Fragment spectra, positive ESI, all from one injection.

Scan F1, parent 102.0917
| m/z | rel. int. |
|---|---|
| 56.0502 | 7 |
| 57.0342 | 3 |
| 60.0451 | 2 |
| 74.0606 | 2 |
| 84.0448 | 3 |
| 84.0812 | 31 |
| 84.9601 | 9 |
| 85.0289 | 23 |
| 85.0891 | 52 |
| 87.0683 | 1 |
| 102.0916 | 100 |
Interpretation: The ion is C5H12NO+. Elutes at 1.2 min.
Fragment ions: 56.0502 C3H6N+ (C2H6O lost) | 57.0342 C3H5O+ (C2H7N lost) | 74.0606 C3H8NO+ (C2H4 lost) | 84.0812 C5H10N+ (H2O lost) | 102.0916 precursor

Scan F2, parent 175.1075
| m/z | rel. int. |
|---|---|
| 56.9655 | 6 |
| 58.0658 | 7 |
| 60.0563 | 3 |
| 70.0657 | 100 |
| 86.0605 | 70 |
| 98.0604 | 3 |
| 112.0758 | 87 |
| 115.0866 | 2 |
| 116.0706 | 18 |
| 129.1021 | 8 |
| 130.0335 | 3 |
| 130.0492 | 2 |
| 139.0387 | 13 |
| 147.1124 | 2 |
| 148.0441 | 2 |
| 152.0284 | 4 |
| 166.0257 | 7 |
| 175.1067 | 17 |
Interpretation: C7H15N2O3+; most likely C7H14N2O3 as [M+H]+. No structure assigned. Class: Carboxylic acids and derivatives. Elutes at 1.0 min.
Fragment ions: 58.0658 C3H8N+ | 70.0657 C4H8N+ | 86.0605 C4H8NO+ (C3H7NO2 lost) | 112.0758 C6H10NO+ (CH5NO2 lost) | 116.0706 C5H10NO2+ (C2H5NO lost) | 129.1021 C6H13N2O+ (CH2O2 lost) | 175.1067 precursor

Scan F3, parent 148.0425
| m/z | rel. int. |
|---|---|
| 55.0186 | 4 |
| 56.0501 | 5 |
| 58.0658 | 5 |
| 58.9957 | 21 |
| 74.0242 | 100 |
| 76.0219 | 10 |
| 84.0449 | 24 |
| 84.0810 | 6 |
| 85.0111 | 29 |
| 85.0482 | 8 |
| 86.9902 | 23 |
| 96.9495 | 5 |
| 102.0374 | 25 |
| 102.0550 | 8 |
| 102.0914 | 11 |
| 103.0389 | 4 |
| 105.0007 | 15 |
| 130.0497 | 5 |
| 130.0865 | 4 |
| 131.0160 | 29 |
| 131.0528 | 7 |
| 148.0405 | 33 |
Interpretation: The ion is C5H10NO2S+. Class: Carboxylic acids and derivatives. Elutes at 1.3 min.
Fragment ions: 55.0186 C3H3O+ (C2H7NOS lost) | 56.0501 C3H6N+ (C2H4O2S lost) | 58.0658 C3H8N+ (C2H2O2S lost) | 58.9957 C2H3S+ (C3H7NO2 lost) | 74.0242 C2H4NO2+ (C3H6S lost) | 76.0219 C2H6NS+ (C3H4O2 lost) | 84.0449 C4H6NO+ (CH4OS lost) | 84.0810 C5H10N+ (O2S lost) | 85.0111 C4H5S+ (CH5NO2 lost) | 86.9902 C3H3OS+ (C2H7NO lost) | 102.0374 C4H8NS+ (CH2O2 lost) | 102.0550 C4H8NO2+ (CH2S lost) | 105.0007 C3H5O2S+ (C2H5N lost) | 131.0160 C5H7O2S+ (NH3 lost)

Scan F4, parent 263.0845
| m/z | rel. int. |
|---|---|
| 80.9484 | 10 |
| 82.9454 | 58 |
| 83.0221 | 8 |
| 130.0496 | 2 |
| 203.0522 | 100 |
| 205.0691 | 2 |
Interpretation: No confident match or formula. Elutes at 0.9 min.

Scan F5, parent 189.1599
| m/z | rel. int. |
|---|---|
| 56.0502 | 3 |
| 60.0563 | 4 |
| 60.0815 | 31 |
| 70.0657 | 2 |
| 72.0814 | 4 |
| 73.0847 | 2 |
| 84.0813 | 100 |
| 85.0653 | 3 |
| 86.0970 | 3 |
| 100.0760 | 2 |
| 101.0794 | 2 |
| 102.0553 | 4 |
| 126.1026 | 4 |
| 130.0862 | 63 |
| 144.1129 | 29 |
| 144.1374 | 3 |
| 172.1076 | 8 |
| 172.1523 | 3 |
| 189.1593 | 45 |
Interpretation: Formula C9H20N2O2, ion [M+H]+. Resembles Nepsilon,nepsilon,nepsilon-trimethyllysine (C[N+](C)(C)CCCCC(N)C(=O)[O-]) but not peak for peak; possibly an isomer. Belongs to Carboxylic acids and derivatives. Elutes at 0.8 min.
Fragment ions: 56.0502 C3H6N+ | 60.0815 C3H10N+ | 84.0813 C5H10N+ | 86.0970 C5H12N+ | 130.0862 C6H12NO2+ (C3H9N lost) | 189.1593 precursor

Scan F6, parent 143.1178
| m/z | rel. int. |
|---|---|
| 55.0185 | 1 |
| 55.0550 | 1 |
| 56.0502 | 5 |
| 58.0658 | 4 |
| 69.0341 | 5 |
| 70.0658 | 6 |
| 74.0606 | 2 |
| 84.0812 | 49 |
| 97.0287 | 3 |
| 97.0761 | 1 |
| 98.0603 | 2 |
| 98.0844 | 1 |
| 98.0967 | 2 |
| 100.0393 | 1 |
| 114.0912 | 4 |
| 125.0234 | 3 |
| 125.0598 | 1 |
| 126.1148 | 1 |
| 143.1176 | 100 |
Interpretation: The ion is C7H15N2O+. Elutes at 1.2 min.
Fragment ions: 56.0502 C3H6N+ (C4H9NO lost) | 58.0658 C3H8N+ (C4H7NO lost) | 69.0341 C4H5O+ (C3H10N2 lost) | 70.0658 C4H8N+ (C3H7NO lost) | 84.0812 C5H10N+ (C2H5NO lost) | 114.0912 C6H12NO+ (CH3N lost) | 143.1176 precursor

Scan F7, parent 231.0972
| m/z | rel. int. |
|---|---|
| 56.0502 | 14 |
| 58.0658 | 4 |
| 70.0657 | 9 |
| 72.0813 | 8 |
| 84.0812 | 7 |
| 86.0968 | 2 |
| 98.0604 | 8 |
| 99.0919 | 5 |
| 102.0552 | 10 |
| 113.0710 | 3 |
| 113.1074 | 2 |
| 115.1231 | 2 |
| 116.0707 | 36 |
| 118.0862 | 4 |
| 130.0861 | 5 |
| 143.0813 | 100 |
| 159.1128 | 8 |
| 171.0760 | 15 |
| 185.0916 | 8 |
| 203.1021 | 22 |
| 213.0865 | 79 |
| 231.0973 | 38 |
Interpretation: C9H15N2O5+; most likely C9H14N2O5 as [M+H]+. No structure assigned. Class: Carboxylic acids and derivatives. Elutes at 1.2 min.
Fragment ions: 56.0502 C3H6N+ | 58.0658 C3H8N+ | 70.0657 C4H8N+ | 72.0813 C4H10N+ | 84.0812 C5H10N+ | 98.0604 C5H8NO+ | 99.0919 C5H11N2+ | 102.0552 C4H8NO2+ | 116.0707 C5H10NO2+ | 118.0862 C5H12NO2+ | 130.0861 C6H12NO2+ | 143.0813 C6H11N2O2+ (C3H4O3 lost) | 159.1128 C7H15N2O2+ (C2O3 lost) | 231.0973 precursor

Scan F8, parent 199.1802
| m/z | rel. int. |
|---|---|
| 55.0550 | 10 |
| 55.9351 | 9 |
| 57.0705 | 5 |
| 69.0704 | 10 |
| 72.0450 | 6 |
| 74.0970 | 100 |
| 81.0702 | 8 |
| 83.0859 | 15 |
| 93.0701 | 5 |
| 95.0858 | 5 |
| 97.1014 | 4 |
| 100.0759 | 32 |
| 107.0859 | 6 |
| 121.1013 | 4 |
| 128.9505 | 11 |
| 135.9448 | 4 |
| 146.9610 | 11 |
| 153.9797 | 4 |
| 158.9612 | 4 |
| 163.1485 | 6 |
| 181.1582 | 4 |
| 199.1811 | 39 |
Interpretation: C11H23N2O+; most likely C11H22N2O as [M+H]+. No structure assigned. Class: Organic carbonic acids and derivatives. Elutes at 0.1 min.
Candidates for C11H22N2O [M+H]+, with the chance of each: 45% 3-cyclohexyl-1,1-diethylurea, CCN(CC)C(=O)NC1CCCCC1 | 55% something else
Fragment ions: 55.0550 C4H7+ | 57.0705 C4H9+ | 69.0704 C5H9+ | 72.0450 C3H6NO+ | 74.0970 C4H12N+ | 81.0702 C6H9+ | 83.0859 C6H11+ | 93.0701 C7H9+ | 95.0858 C7H11+ | 97.1014 C7H13+ | 100.0759 C5H10NO+ (C6H13N lost) | 107.0859 C8H11+ (C3H12N2O lost) | 121.1013 C9H13+ (C2H10N2O lost) | 199.1811 precursor

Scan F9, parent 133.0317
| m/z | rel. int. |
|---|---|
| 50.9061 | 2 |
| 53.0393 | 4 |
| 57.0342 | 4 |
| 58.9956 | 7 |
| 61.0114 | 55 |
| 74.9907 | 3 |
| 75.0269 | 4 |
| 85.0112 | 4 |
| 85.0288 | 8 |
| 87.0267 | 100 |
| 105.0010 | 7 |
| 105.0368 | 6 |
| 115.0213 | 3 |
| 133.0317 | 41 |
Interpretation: The ion is C5H9O2S+. Class: Lactones. Elutes at 1.3 min.
Fragment ions: 58.9956 C2H3S+ (C3H6O2 lost) | 61.0114 C2H5S+ (C3H4O2 lost) | 85.0288 C4H5O2+ (CH4S lost) | 87.0267 C4H7S+ (CH2O2 lost) | 105.0010 C3H5O2S+ (C2H4 lost) | 105.0368 C4H9OS+ (CO lost) | 133.0317 precursor

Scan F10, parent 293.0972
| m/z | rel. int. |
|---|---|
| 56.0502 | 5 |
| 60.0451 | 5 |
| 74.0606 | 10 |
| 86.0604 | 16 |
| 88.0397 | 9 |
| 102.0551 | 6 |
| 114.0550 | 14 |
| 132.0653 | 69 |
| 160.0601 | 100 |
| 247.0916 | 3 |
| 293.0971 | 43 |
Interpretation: The ion is C10H17N2O8+. Class: Carboxylic acids and derivatives. Elutes at 0.9 min.
Fragment ions: 56.0502 C3H6N+ | 60.0451 C2H6NO+ | 74.0606 C3H8NO+ | 86.0604 C4H8NO+ | 88.0397 C3H6NO2+ | 102.0551 C4H8NO2+ | 114.0550 C5H8NO2+ | 132.0653 C5H10NO3+ | 160.0601 C6H10NO4+ | 293.0971 precursor

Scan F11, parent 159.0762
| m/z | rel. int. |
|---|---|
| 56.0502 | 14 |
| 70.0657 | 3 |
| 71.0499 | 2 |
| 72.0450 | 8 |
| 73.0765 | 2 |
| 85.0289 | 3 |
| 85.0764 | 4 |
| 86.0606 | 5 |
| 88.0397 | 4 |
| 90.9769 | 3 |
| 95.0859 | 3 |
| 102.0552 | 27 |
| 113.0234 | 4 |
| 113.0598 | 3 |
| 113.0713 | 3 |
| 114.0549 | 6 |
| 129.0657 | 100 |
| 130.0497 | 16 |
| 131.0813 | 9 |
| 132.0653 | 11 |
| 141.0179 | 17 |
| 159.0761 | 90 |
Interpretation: The ion is C6H11N2O3+. Class: Carboxylic acids and derivatives. Elutes at 1.2 min.
Candidates for C6H10N2O3 [M+H]+, with the chance of each: 19% 2-[cyanomethyl(2-hydroxyethyl)amino]acetic acid, N#CCN(CCO)CC(=O)O | 81% something else
Fragment ions: 56.0502 C3H6N+ | 72.0450 C3H6NO+ (C3H5NO2 lost) | 85.0764 C4H9N2+ (C2H2O3 lost) | 86.0606 C4H8NO+ (C2H3NO2 lost) | 88.0397 C3H6NO2+ (C3H5NO lost) | 102.0552 C4H8NO2+ (C2H3NO lost) | 113.0234 C5H5O3+ (CH6N2 lost) | 114.0549 C5H8NO2+ (CH3NO lost) | 129.0657 C5H9N2O2+ (CH2O lost) | 130.0497 C5H8NO3+ (CH3N lost) | 131.0813 C5H11N2O2+ (CO lost) | 132.0653 C5H10NO3+ (HCN lost) | 159.0761 precursor

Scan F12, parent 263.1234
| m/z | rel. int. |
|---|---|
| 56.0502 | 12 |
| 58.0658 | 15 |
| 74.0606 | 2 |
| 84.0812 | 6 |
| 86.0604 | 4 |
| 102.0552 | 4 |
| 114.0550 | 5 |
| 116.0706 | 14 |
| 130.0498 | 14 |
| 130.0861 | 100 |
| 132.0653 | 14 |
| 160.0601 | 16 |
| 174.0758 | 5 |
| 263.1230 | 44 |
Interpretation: C10H19N2O6+; most likely C10H18N2O6 as [M+H]+. No structure assigned. Class: Carboxylic acids and derivatives. Elutes at 1.1 min.
Candidates for C10H18N2O6 [M+H]+, with the chance of each: 21% 2-[2-[bis(carboxymethyl)amino]ethyl-ethylamino]acetic acid, CCN(CCN(CC(=O)O)CC(=O)O)CC(=O)O (in silico) | 79% something else
Fragment ions: 56.0502 C3H6N+ | 58.0658 C3H8N+ | 84.0812 C5H10N+ | 86.0604 C4H8NO+ | 114.0550 C5H8NO2+ | 116.0706 C5H10NO2+ | 130.0498 C5H8NO3+ | 130.0861 C6H12NO2+ | 132.0653 C5H10NO3+ | 160.0601 C6H10NO4+ | 174.0758 C7H12NO4+ (C3H7NO2 lost) | 263.1230 precursor

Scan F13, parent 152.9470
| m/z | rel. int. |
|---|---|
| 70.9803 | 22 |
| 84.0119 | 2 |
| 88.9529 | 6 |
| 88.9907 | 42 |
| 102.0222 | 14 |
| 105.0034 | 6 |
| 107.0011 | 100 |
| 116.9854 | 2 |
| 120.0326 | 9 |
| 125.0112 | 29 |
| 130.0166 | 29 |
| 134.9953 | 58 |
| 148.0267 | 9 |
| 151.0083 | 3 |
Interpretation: No confident match or formula. Elutes at 0.7 min.

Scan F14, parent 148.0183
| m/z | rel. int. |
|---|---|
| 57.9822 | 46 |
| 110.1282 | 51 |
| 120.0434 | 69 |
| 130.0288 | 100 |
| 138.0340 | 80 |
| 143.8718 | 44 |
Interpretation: Not annotated. Elutes at 0.1 min.

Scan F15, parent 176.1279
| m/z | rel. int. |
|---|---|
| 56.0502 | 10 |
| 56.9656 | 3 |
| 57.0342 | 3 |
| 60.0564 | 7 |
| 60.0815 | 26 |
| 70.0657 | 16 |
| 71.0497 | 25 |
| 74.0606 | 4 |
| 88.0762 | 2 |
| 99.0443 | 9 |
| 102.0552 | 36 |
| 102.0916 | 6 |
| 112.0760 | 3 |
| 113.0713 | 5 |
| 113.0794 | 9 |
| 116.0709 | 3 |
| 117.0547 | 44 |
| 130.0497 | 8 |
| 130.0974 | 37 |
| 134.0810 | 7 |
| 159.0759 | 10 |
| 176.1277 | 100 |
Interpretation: The ion is C8H18NO3+. Elutes at 1.1 min.
Fragment ions: 56.0502 C3H6N+ | 57.0342 C3H5O+ | 60.0815 C3H10N+ | 70.0657 C4H8N+ | 71.0497 C4H7O+ | 74.0606 C3H8NO+ | 88.0762 C4H10NO+ (C4H8O2 lost) | 99.0443 C5H7O2+ (C3H11NO lost) | 102.0552 C4H8NO2+ (C4H10O lost) | 102.0916 C5H12NO+ (C3H6O2 lost) | 112.0760 C6H10NO+ (C2H8O2 lost) | 116.0709 C5H10NO2+ (C3H8O lost) | 117.0547 C5H9O3+ (C3H9N lost) | 134.0810 C5H12NO3+ (C3H6 lost) | 176.1277 precursor

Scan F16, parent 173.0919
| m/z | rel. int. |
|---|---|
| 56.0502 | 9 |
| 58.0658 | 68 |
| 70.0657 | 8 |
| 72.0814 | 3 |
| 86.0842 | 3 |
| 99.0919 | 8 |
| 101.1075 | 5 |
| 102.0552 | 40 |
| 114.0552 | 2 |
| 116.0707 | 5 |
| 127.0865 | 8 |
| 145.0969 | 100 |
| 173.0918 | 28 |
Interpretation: C7H13N2O3+; most likely C7H12N2O3 as [M+H]+. No structure assigned. Class: Carboxylic acids and derivatives. Elutes at 1.0 min.
Candidates for C7H12N2O3 [M+H]+, with the chance of each: 10% 2-(4-methyl-3-oxopiperazin-1-yl)acetic acid, CN1CCN(CC(=O)O)CC1=O | 7% 2-(4-methyl-2-oxopiperazin-1-yl)acetic acid, CN1CCN(CC(=O)O)C(=O)C1 | 7% 1,4-dimethyl-5-oxopiperazine-2-carboxylic acid, CN1CC(C(=O)O)N(C)CC1=O | 76% something else
Fragment ions: 56.0502 C3H6N+ | 58.0658 C3H8N+ | 70.0657 C4H8N+ | 99.0919 C5H11N2+ (C2H2O3 lost) | 101.1075 C5H13N2+ (C2O3 lost) | 102.0552 C4H8NO2+ (C3H5NO lost) | 116.0707 C5H10NO2+ (C2H3NO lost) | 127.0865 C6H11N2O+ (CH2O2 lost) | 145.0969 C6H13N2O2+ (CO lost) | 173.0918 precursor

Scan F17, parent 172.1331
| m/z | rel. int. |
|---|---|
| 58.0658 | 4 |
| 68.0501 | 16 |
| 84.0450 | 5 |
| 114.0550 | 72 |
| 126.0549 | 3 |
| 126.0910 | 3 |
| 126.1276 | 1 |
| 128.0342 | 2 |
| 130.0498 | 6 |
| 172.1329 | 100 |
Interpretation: The ion is C9H18NO2+. Elutes at 1.3 min.
Fragment ions: 58.0658 C3H8N+ | 68.0501 C4H6N+ | 84.0450 C4H6NO+ (C5H12O lost) | 114.0550 C5H8NO2+ (C4H10 lost) | 172.1329 precursor

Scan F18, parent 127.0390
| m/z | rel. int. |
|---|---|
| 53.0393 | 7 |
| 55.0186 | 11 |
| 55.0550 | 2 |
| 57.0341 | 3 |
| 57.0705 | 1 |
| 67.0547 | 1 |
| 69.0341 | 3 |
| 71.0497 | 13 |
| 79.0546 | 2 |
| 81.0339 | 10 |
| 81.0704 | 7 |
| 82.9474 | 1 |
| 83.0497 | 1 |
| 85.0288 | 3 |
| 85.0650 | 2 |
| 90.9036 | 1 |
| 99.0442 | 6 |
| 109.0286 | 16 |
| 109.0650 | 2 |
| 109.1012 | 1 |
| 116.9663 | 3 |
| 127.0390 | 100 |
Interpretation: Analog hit: 4-Hydroxy-2,5-Dimethylfuran-3(2h)-One | CC1=C(O)C(=O)C(C)O1 | [M+H]+ | delta -2.0157 | -H2. 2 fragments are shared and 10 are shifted. Ion C6H7O3+, neutral C6H6O3. Treat the relationship as a lead only. Elutes at 0.4 min.
Fragment ions: 53.0393 C4H5+ (C2H2O3 lost) | 55.0186 C3H3O+ (C3H4O2 lost) | 55.0550 C4H7+ (C2O3 lost) | 57.0341 C3H5O+ (C3H2O2 lost) | 69.0341 C4H5O+ (C2H2O2 lost) | 71.0497 C4H7O+ (C2O2 lost) | 81.0339 C5H5O+ (CH2O2 lost) | 83.0497 C5H7O+ (CO2 lost) | 85.0288 C4H5O2+ (C2H2O lost) | 99.0442 C5H7O2+ (CO lost) | 109.0286 C6H5O2+ (H2O lost) | 127.0390 precursor

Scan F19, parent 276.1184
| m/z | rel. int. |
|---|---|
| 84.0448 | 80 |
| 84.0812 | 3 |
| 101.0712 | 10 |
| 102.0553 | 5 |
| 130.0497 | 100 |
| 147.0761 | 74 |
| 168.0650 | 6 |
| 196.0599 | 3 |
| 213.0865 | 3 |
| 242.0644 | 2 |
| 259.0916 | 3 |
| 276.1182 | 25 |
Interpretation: The ion is C10H18N3O6+. Class: Carboxylic acids and derivatives. Elutes at 0.9 min.
Fragment ions: 84.0448 C4H6NO+ | 101.0712 C4H9N2O+ | 102.0553 C4H8NO2+ | 130.0497 C5H8NO3+ | 147.0761 C5H11N2O3+ | 276.1182 precursor

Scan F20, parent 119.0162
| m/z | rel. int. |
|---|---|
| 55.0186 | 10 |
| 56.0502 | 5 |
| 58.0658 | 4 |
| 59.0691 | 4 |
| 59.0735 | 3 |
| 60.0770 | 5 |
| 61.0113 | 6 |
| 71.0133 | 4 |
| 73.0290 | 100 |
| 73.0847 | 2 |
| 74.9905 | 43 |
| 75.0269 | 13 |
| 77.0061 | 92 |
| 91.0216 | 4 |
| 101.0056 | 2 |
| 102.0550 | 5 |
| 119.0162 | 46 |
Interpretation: Best ion formula, uncertain: C4H7O2S+. Another ion of the same compound would help confirm this. Elutes at 1.0 min.
Fragment ions: 55.0186 C3H3O+ (CH4OS lost) | 61.0113 C2H5S+ (C2H2O2 lost) | 73.0290 C3H5O2+ (CH2S lost) | 74.9905 C2H3OS+ (C2H4O lost) | 75.0269 C3H7S+ (CO2 lost) | 77.0061 C2H5OS+ (C2H2O lost) | 91.0216 C3H7OS+ (CO lost) | 119.0162 precursor

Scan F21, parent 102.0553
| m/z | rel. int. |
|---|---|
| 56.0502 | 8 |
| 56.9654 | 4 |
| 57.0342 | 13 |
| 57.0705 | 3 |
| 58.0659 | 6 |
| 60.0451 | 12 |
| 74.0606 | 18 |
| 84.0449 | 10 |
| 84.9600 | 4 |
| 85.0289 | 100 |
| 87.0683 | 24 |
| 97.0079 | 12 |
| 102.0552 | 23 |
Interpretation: The ion is C4H8NO2+. Elutes at 0.3 min.
Fragment ions: 56.0502 C3H6N+ (CH2O2 lost) | 57.0342 C3H5O+ (CH3NO lost) | 58.0659 C3H8N+ (CO2 lost) | 60.0451 C2H6NO+ (C2H2O lost) | 74.0606 C3H8NO+ (CO lost) | 84.0449 C4H6NO+ (H2O lost) | 85.0289 C4H5O2+ (NH3 lost) | 102.0552 precursor

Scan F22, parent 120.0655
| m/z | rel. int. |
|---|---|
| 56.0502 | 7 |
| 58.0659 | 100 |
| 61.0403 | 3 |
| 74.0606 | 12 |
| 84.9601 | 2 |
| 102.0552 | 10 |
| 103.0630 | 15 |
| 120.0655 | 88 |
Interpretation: The ion is C4H10NO3+. Class: Carboxylic acids and derivatives. Elutes at 1.0 min.
Candidates for C4H9NO3 [M+H]+, with the chance of each: 7% 2-hydroxy-N,N-dimethyl-2-oxoethanamine oxide, C[N+](C)([O-])CC(=O)O (in silico) | 4% 2-[hydroxy(methyl)amino]propanoic acid, CC(C(=O)O)N(C)O (in silico) | 89% something else
Fragment ions: 56.0502 C3H6N+ (CH2O2 + H2O lost) | 58.0659 C3H8N+ (CH2O3 lost) | 74.0606 C3H8NO+ (CH2O2 lost) | 102.0552 C4H8NO2+ (H2O lost) | 120.0655 precursor

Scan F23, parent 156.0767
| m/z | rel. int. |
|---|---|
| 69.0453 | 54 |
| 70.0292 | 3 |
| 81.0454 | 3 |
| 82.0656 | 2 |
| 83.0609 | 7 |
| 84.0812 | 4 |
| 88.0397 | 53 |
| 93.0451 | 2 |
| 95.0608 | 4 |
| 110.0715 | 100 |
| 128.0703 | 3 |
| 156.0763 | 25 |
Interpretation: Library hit: 3-(1-Pyrazolyl)-alanine; C6H9N3O2; [M+H]+; NC(Cn1cccn1)C(=O)O. Elutes at 1.3 min.
Fragment ions: 69.0453 C3H5N2+ (C3H5NO2 lost) | 70.0292 C3H4NO+ (C3H6N2O lost) | 81.0454 C4H5N2+ (piece *Cn1cccn1) | 83.0609 C4H7N2+ (piece *Cn1cccn1) | 84.0812 C5H10N+ (CN2O2 lost) | 88.0397 C3H6NO2+ (C3H4N2 lost) | 110.0715 C5H8N3+ (CH2O2 lost) | 156.0763 precursor

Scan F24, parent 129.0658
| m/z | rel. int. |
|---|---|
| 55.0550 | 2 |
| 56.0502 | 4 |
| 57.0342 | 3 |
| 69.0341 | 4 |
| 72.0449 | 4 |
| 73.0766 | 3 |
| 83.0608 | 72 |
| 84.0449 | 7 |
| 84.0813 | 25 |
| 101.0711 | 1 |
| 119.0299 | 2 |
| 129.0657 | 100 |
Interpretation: The ion is C5H9N2O2+. Class: Carboxylic acids and derivatives. Elutes at 1.1 min.
Fragment ions: 56.0502 C3H6N+ (C2H3NO2 lost) | 57.0342 C3H5O+ (C2H4N2O lost) | 69.0341 C4H5O+ (CH4N2O lost) | 72.0449 C3H6NO+ (C2H3NO lost) | 73.0766 C3H9N2+ (C2O2 lost) | 83.0608 C4H7N2+ (CH2O2 lost) | 84.0449 C4H6NO+ (CH3NO lost) | 129.0657 precursor

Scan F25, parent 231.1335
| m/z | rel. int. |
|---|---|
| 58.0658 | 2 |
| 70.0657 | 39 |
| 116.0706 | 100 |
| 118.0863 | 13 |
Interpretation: The ion is C10H19N2O4+. Elutes at 0.9 min.
Fragment ions: 70.0657 C4H8N+ | 116.0706 C5H10NO2+ | 118.0863 C5H12NO2+

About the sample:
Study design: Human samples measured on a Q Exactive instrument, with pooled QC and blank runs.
Method: Q Exactive
Run type: pooled QC
Dataset: data grenoble-08-06-2020-blabla
Repository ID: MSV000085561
